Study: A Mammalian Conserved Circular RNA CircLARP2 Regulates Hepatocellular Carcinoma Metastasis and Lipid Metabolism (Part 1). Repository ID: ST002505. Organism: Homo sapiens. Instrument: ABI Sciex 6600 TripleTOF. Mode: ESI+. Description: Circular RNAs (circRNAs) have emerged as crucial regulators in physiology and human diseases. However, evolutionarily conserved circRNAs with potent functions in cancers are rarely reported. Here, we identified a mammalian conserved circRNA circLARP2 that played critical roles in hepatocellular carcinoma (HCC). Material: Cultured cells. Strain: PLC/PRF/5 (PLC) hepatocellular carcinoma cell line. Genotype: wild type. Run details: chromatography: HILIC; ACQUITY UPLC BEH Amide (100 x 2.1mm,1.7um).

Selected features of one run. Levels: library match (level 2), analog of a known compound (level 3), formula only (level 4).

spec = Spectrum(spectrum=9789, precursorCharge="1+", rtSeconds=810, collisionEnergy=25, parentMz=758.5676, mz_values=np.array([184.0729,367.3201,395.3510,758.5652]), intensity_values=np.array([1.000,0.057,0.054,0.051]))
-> [M+H]+ of PC 34:2, C42H80NO8P (rule-based lipid annotation).
Peak formulas, by exact mass: 184.0729 = C5H15NO4P+; 367.3201 = C23H43O3+; 395.3510 = C25H47O3+; 758.5652 = C42H81NO8P+ (precursor)

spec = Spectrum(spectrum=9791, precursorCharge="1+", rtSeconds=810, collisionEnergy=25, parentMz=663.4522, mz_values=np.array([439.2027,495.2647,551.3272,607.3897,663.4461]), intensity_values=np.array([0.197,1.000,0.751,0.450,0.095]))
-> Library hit: Tris(2,4-di-tert-butylphenyl)phosphate; C42H63O4P; [M+H]+; CC(C)(C)c1ccc(OP(=O)(Oc2ccc(C(C)(C)C)cc2C(C)(C)C)Oc2ccc(C(C)(C)C)cc2C(C)(C)C)c(C(C)(C)C)c1. (Organic acids and derivatives > Organic phosphoric acids and derivatives).
Peak formulas, by exact mass: 439.2027 = C26H32O4P+; 495.2647 = C30H40O4P+; 551.3272 = C34H48O4P+; 607.3897 = C38H56O4P+

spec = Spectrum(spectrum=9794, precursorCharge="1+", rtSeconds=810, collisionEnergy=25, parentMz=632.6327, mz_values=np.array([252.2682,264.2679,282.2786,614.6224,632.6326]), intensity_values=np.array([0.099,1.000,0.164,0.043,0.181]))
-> The ion is C42H82NO2+. Likely class: Sphingolipids. Confidence 1.00.
Peak formulas, by exact mass: 252.2682 = C17H34N+; 264.2679 = C18H34N+; 282.2786 = C18H36NO+; 614.6224 = C42H80NO+; 632.6326 = C42H82NO2+ (precursor)

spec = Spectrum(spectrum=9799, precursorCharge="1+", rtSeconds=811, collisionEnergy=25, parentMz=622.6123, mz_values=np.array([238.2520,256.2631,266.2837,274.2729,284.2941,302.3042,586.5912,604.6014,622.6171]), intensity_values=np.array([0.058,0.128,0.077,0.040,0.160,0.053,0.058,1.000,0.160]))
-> The ion is C40H80NO3+. Likely class: Sphingolipids. Confidence 1.00.
Peak formulas, by exact mass: 256.2631 = C16H34NO+; 266.2837 = C18H36N+; 284.2941 = C18H38NO+; 586.5912 = C40H76NO+; 604.6014 = C40H78NO2+; 622.6171 = C40H80NO3+ (precursor)

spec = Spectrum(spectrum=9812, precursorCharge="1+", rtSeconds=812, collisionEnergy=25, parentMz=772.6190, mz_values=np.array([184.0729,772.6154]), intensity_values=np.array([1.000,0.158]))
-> Lipid PC O-36:2 (C44H86NO7P, [M+H]+); chains and positions are not fixed. Confidence 0.96.
Peak formulas, by exact mass: 184.0729 = C5H15NO4P+; 772.6154 = C44H87NO7P+ (precursor)

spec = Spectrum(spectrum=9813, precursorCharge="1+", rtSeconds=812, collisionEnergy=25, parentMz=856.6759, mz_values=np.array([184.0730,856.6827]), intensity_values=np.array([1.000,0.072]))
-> The ion is C49H95NO8P+. Likely class: Glycerophospholipids. Confidence 0.99.
Peak formulas, by exact mass: 184.0730 = C5H15NO4P+; 856.6827 = C49H95NO8P+ (precursor)

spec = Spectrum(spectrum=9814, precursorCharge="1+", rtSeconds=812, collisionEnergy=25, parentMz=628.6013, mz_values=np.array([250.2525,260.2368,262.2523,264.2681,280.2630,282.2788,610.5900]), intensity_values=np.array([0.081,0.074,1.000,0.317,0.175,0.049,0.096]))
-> The ion is C42H78NO2+. Confidence 1.00.
Peak formulas, by exact mass: 250.2525 = C17H32N+; 260.2368 = C18H30N+; 262.2523 = C18H32N+; 264.2681 = C18H34N+; 280.2630 = C18H34NO+; 282.2788 = C18H36NO+

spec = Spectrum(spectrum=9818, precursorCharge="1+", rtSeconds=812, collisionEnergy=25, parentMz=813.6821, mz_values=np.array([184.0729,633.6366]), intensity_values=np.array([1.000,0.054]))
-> Lipid: SM 42:2;O2 (C47H93N2O6P, [M+H]+).
Peak formulas, by exact mass: 184.0729 = C5H15NO4P+

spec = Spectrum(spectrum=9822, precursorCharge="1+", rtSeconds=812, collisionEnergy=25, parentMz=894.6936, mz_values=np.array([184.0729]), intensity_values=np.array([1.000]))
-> C52H97NO8P+; most likely C52H96NO8P as [M+H]+. No structure assigned. Likely class: Glycerophospholipids. Confidence 0.98.
Peak formulas, by exact mass: 184.0729 = C5H15NO4P+

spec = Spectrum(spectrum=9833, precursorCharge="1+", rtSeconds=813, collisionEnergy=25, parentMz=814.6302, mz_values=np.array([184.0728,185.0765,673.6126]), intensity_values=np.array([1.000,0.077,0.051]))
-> The ion is C46H89NO8P+. Likely class: Glycerophospholipids. Confidence 0.99.
Peak formulas, by exact mass: 184.0728 = C5H15NO4P+; 673.6126 = C44H81O4+

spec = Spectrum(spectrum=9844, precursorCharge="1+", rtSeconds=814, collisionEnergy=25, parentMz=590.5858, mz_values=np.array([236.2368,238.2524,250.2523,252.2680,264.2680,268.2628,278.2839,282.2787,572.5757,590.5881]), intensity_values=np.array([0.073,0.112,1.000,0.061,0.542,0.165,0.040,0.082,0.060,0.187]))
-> Cer 39:1;O2, C39H77NO3, [M+H-H2O]+; ceramide by its class-specific fragments. Sum composition; the individual chains are not resolved.
Peak formulas, by exact mass: 236.2368 = C16H30N+; 238.2524 = C16H32N+; 250.2523 = C17H32N+; 252.2680 = C17H34N+; 264.2680 = C18H34N+; 268.2628 = C17H34NO+; 278.2839 = C19H36N+; 282.2787 = C18H36NO+; 572.5757 = C39H74NO+; 590.5881 = C39H76NO2+ (precursor)

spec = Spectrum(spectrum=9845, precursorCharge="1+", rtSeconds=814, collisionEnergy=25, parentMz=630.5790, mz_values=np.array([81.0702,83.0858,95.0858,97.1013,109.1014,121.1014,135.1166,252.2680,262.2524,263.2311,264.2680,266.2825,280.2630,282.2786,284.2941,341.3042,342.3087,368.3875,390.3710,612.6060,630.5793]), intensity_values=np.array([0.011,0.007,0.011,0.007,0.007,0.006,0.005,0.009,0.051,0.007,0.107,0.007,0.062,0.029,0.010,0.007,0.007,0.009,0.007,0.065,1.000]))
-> Lipid Cer 39:1;O2 (C39H77NO3, [M+Na]+); chains and positions are not fixed. Another ion of the same compound would help confirm this. Confidence 0.91.
Peak formulas, by exact mass: 81.0702 = C6H9+; 83.0858 = C6H11+; 95.0858 = C7H11+; 97.1013 = C7H13+; 109.1014 = C8H13+; 121.1014 = C9H13+; 135.1166 = C10H15+; 252.2680 = C17H34N+; 262.2524 = C18H32N+; 264.2680 = C18H34N+; 280.2630 = C18H34NO+; 282.2786 = C18H36NO+; 284.2941 = C18H38NO+; 341.3042 = C21H41O3+; 390.3710 = C24H49NNaO+; 630.5793 = C39H77NNaO3+ (precursor)

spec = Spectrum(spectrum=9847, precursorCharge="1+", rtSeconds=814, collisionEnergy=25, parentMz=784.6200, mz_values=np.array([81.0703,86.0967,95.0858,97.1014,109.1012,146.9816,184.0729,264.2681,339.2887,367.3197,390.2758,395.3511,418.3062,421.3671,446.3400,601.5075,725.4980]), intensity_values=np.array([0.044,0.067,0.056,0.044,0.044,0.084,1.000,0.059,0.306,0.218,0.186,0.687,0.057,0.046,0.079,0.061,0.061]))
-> Lipid PE O-40:3 (C45H86NO7P, [M+H]+); chains and positions are not fixed. Confidence 0.95.
Peak formulas, by exact mass: 81.0703 = C6H9+; 86.0967 = C5H12N+; 95.0858 = C7H11+; 97.1014 = C7H13+; 109.1012 = C8H13+; 184.0729 = C5H15NO4P+; 264.2681 = C18H34N+; 339.2887 = C21H39O3+; 390.2758 = C20H41NO4P+; 395.3511 = C25H47O3+; 421.3671 = C27H49O3+; 446.3400 = C24H49NO4P+

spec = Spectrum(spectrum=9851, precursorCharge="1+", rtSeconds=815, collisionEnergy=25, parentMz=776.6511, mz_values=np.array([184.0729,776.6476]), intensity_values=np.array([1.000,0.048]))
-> C44H91NO7P+; most likely C44H90NO7P as [M+H]+. No structure assigned. Likely class: Glycerophospholipids. Confidence 0.99.
Peak formulas, by exact mass: 184.0729 = C5H15NO4P+; 776.6476 = C44H91NO7P+ (precursor)

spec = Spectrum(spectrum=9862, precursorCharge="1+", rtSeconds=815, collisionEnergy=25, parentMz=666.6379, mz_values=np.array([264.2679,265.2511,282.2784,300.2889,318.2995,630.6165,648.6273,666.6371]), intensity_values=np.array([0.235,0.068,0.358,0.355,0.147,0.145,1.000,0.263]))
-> C42H84NO4+; most likely C42H83NO4 as [M+H]+. No structure assigned. Likely class: Sphingolipids. Confidence 1.00.
Peak formulas, by exact mass: 264.2679 = C18H34N+; 282.2784 = C18H36NO+; 318.2995 = C18H40NO3+; 648.6273 = C42H82NO3+; 666.6371 = C42H84NO4+ (precursor)

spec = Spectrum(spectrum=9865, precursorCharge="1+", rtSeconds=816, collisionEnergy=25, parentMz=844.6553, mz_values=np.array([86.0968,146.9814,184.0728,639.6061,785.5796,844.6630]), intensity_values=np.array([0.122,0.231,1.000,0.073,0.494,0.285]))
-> Not annotated.

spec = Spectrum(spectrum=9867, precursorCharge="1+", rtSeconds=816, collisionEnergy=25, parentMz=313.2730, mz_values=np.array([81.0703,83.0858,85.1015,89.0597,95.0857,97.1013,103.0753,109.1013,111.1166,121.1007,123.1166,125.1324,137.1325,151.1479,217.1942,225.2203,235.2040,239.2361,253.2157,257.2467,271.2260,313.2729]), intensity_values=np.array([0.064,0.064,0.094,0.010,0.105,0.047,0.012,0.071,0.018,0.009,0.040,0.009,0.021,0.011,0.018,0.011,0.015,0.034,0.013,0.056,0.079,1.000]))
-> The ion is C19H37O3+. Possibly formed in the source. Confidence 1.00.
Peak formulas, by exact mass: 81.0703 = C6H9+; 83.0858 = C6H11+; 85.1015 = C6H13+; 95.0857 = C7H11+; 97.1013 = C7H13+; 103.0753 = C5H11O2+; 109.1013 = C8H13+; 111.1166 = C8H15+; 121.1007 = C9H13+; 123.1166 = C9H15+; 125.1324 = C9H17+; 137.1325 = C10H17+; 151.1479 = C11H19+; 239.2361 = C16H31O+; 253.2157 = C16H29O2+; 257.2467 = C16H33O2+; 271.2260 = C16H31O3+; 313.2729 = C19H37O3+ (precursor)

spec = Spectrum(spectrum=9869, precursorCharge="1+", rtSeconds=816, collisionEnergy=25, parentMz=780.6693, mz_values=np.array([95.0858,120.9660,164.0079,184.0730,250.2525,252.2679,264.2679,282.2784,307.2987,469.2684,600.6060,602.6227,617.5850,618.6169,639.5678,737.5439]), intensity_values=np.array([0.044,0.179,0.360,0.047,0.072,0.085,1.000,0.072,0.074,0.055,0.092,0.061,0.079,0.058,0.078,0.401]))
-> C47H90NO7+; most likely C47H91NO8 as [M+H-H2O]+. No structure assigned. Confidence 0.95.
Peak formulas, by exact mass: 95.0858 = C7H11+; 250.2525 = C17H32N+; 252.2679 = C17H34N+; 264.2679 = C18H34N+; 282.2784 = C18H36NO+; 602.6227 = C41H80NO+; 618.6169 = C41H80NO2+

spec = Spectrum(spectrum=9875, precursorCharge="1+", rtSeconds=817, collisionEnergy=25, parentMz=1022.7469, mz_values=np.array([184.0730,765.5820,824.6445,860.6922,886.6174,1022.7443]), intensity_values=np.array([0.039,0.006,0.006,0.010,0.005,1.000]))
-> No annotation.

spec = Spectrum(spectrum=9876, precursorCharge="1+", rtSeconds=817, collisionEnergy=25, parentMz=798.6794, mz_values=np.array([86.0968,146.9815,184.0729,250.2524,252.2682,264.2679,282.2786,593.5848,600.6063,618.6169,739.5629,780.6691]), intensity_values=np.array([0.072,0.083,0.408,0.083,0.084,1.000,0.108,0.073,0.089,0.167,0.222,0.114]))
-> Fragments are those of a hexosylceramide. Mass fits HexCer 18:1;O2/23:0, C47H91NO8, as [M+H]+.
Peak formulas, by exact mass: 250.2524 = C17H32N+; 252.2682 = C17H34N+; 264.2679 = C18H34N+; 282.2786 = C18H36NO+; 600.6063 = C41H78NO+; 618.6169 = C41H80NO2+

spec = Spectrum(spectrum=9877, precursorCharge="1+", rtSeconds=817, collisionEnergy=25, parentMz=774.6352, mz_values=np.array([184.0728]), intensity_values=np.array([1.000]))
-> ether phosphatidylcholine; PC O-36:1; C44H88NO7P; [M+H]+. Only the total of carbons and double bonds is known.
Peak formulas, by exact mass: 184.0728 = C5H15NO4P+

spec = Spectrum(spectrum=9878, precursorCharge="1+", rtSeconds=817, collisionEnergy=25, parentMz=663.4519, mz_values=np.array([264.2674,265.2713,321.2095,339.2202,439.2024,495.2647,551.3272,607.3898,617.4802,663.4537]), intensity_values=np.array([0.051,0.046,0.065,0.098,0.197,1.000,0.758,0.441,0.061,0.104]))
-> [M+H]+, C42H63O4P, CC(C)(C)c1ccc(OP(=O)(Oc2ccc(C(C)(C)C)cc2C(C)(C)C)Oc2ccc(C(C)(C)C)cc2C(C)(C)C)c(C(C)(C)C)c1, Tris(2,4-di-tert-butylphenyl)phosphate [level 2]. (Organic acids and derivatives / Organic phosphoric acids and derivatives).
Peak formulas, by exact mass: 439.2024 = C26H32O4P+; 495.2647 = C30H40O4P+; 551.3272 = C34H48O4P+; 607.3898 = C38H56O4P+; 663.4537 = C42H64O4P+ (precursor)

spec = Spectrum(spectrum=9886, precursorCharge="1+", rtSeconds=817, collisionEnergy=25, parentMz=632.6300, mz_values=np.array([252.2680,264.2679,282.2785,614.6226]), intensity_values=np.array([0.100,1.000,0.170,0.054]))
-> The ion is C42H82NO2+. Likely class: Sphingolipids. Confidence 1.00.
Peak formulas, by exact mass: 252.2680 = C17H34N+; 264.2679 = C18H34N+; 282.2785 = C18H36NO+; 614.6226 = C42H80NO+

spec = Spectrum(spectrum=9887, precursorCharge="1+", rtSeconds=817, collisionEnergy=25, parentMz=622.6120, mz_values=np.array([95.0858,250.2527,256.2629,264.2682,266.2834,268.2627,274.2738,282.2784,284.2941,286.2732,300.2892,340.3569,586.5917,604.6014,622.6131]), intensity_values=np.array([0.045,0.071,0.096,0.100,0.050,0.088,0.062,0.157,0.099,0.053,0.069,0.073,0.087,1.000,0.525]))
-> C40H80NO3+; most likely C40H79NO3 as [M+H]+. No structure assigned. Likely class: Sphingolipids. Confidence 0.95.
Peak formulas, by exact mass: 95.0858 = C7H11+; 250.2527 = C17H32N+; 256.2629 = C16H34NO+; 264.2682 = C18H34N+; 274.2738 = C16H36NO2+; 282.2784 = C18H36NO+; 284.2941 = C18H38NO+; 300.2892 = C18H38NO2+; 340.3569 = C22H46NO+; 586.5917 = C40H76NO+; 604.6014 = C40H78NO2+; 622.6131 = C40H80NO3+ (precursor)

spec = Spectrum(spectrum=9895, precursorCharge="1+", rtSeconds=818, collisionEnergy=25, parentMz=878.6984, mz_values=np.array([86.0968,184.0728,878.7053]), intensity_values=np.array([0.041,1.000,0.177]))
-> Lipid: PC O-44:5 (C52H96NO7P, [M+H]+).
Peak formulas, by exact mass: 86.0968 = C5H12N+; 184.0728 = C5H15NO4P+; 878.7053 = C52H97NO7P+ (precursor)
